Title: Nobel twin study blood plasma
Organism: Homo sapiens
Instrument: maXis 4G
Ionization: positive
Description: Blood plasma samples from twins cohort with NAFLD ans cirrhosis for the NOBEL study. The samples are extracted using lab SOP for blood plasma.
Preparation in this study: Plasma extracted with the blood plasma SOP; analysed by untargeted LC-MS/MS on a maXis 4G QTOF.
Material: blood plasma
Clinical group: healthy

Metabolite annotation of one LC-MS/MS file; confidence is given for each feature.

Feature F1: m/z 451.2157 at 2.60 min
277.078:0.01,303.085:0.01
379.179:0.01,393.169:0.02
393.210:0.16 [C16H34NaO9+ (C2H2O2 lost)],394.219:0.05
395.210:0.02,430.177:0.01
443.214:0.01,451.216:1.00 [precursor]
Interpretation: Composition C18H36NaO11+; not identified further. Another ion of the same compound would help confirm this.

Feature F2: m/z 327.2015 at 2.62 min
89.060:1.00 [C4H9O2+],90.062:0.07
133.086:0.93 [C6H13O3+],134.089:0.07
177.112:0.41 [C8H17O4+],221.137:0.08
239.149:0.08 [C10H23O6+ (C4H8O2 lost)],283.174:0.07 [C12H27O7+ (C2H4O lost)]
327.201:0.61 [precursor]
Interpretation: [M+H]+ of C14H30O8: heptaethylene glycol, OCCOCCOCCOCCOCCOCCOCCO, or an isomer much like it.
Structure candidates for C14H30O8 [M+H]+, most likely first: 0.48 heptaethylene glycol, OCCOCCOCCOCCOCCOCCOCCO; 0.52 none of these

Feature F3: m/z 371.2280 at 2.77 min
89.059:1.00 [C4H9O2+],133.086:1.00 [C6H13O3+]
134.090:0.06,177.113:0.42 [C8H17O4+]
178.117:0.05,221.139:0.11 [C10H21O5+]
283.176:0.09 [C12H27O7+ (C4H8O2 lost)],327.203:0.05
371.229:0.64 [precursor]
Interpretation: C16H34O9, seen as [M+H]+; assigned to Octaethylene glycol, OCCOCCOCCOCCOCCOCCOCCOCCO.
Structure candidates for C16H34O9 [M+H]+, most likely first: 0.91 Octaethylene glycol, OCCOCCOCCOCCOCCOCCOCCOCCO; 0.09 none of these

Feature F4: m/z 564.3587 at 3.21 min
89.060:0.61 [C4H9O2+],103.039:0.34 [C4H7O3+]
133.085:0.56,177.112:0.44 [C8H17O4+]
265.168:0.13 [C15H23NO3+•],503.309:0.26
547.333:1.00 [C24H51O13+ (NH3 lost)],548.333:0.29
561.252:0.30,564.359:0.95 [precursor]
Interpretation: [M+NH4]+ of C24H50O13: dodecaethylene glycol, OCCOCCOCCOCCOCCOCCOCCOCCOCCOCCOCCOCCO, or an isomer much like it.
Structure candidates for C24H50O13 [M+NH4]+, most likely first: 0.47 dodecaethylene glycol, OCCOCCOCCOCCOCCOCCOCCOCCOCCOCCOCCOCCO; 0.53 none of these

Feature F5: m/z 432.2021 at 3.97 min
152.061:0.04,165.069:0.07 [C13H9+]
167.086:1.00 [C13H11+],168.090:0.09
256.169:0.20 [C17H22NO+],257.177:0.04
432.203:0.35 [precursor]
Interpretation: Putatively Diphenhydramine N-glucuronide (C23H30NO7, [M]+): C[N+](C)(CCOC(c1ccccc1)c1ccccc1)C1OC(C(=O)O)C(O)C(O)C1O

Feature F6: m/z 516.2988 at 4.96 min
126.023:0.27,159.119:0.13
199.147:0.21 [C15H19+],227.142:0.09
319.241:0.11 [C24H31+],320.245:0.10 [C16H34NO5+]
337.252:0.43 [C24H33O+],462.269:1.00 [C26H40NO4S+ (3 H2O lost)]
463.271:0.26,480.275:0.28
Interpretation: Composition C26H46NO7S+; not identified further.
Structure candidates for C26H45NO7S [M+H]+, most likely first: 0.10 taurohyocholic acid, CC(CCC(=O)NCCS(=O)(=O)O)C1CCC2C3C(O)C(O)C4CC(O)CCC4(C)C3CCC12C; 0.04 CC(CCC(=O)NCCS(=O)(=O)O)C1CCC2C3(O)CCC4CC(O)CCC4(C)C3CC(O)C12C; 0.03 Taurocholic acid, CC(CCC(=O)NCCS(=O)(=O)O)C1CCC2C3C(O)CC4CC(O)CCC4(C)C3CC(O)C12C; 0.83 none of these

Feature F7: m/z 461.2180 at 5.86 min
147.114:0.09,165.019:0.10 [C8H5O4+]
197.094:0.15,215.107:0.10 [C14H15O2+]
221.020:0.10,225.127:0.20 [C16H17O+]
262.846:0.13,267.175:0.35 [C19H23O+]
285.186:1.00 [C19H25O2+],382.134:0.11
Interpretation: Composition C25H33O8+; not identified further.

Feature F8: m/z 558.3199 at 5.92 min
125.000:0.37 [C2H6O4P+],155.004:0.12
184.073:1.00 [C5H15NO4P+],306.969:0.12
315.118:0.12,504.314:0.13
522.313:0.13,540.305:0.41
541.308:0.15,542.340:0.15
Interpretation: Composition C28H49NO8P+; not identified further.

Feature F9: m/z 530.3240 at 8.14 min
86.096:0.12 [C5H12N+],104.107:1.00 [C5H14NO+]
184.073:0.13 [C5H15NO4P+],327.290:0.13 [C20H39O3+]
389.307:0.33 [C25H41O3+],473.262:0.46
512.312:0.11 [C27H47NO6P+ (H2O lost)],528.240:0.08
528.314:0.15,528.823:0.10
Interpretation: Composition C27H49NO7P+; not identified further.

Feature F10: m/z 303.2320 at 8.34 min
91.054:0.25 [C7H7+],93.070:0.15 [C7H9+]
105.070:0.16 [C8H9+],119.085:0.12 [C9H11+]
143.088:0.12,175.148:0.29 [C13H19+]
183.116:0.19,285.221:0.20 [C20H29O+ (H2O lost)]
301.139:0.20,303.232:1.00 [precursor]
Interpretation: Composition C20H31O2+; not identified further.

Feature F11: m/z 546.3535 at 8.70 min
86.097:0.08 [C5H12N+],104.107:0.59 [C5H14NO+]
146.982:0.12 [C2H5NaO4P+],341.305:0.10 [C21H41O3+]
487.279:0.58 [C23H45NaO7P+ (C3H9N lost)],488.287:0.15
543.345:0.23,543.846:0.17
544.349:0.07,546.354:1.00 [precursor]
Interpretation: Composition C26H54NNaO7P+; not identified further. Likely class: Glycerophospholipids.

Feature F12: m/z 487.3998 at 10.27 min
81.070:0.21 [C6H9+],83.086:0.28 [C6H11+]
97.101:0.49 [C7H13+],135.116:0.24 [C10H15+]
153.128:0.34 [C10H17O+],171.140:0.42
245.226:0.27 [C18H29+],263.239:0.57
281.249:1.00 [C18H33O2+],299.257:0.46
Interpretation: C28H55O6+; most likely C28H54O6 as [M+H]+. No structure assigned.

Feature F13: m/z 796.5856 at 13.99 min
125.000:0.12 [C2H6O4P+],184.073:1.00 [C5H15NO4P+]
185.079:0.07,209.010:0.04
792.592:0.12,793.591:0.06
796.595:0.19 [precursor]
Interpretation: Best ion formula, uncertain: C45H83NO8P+.
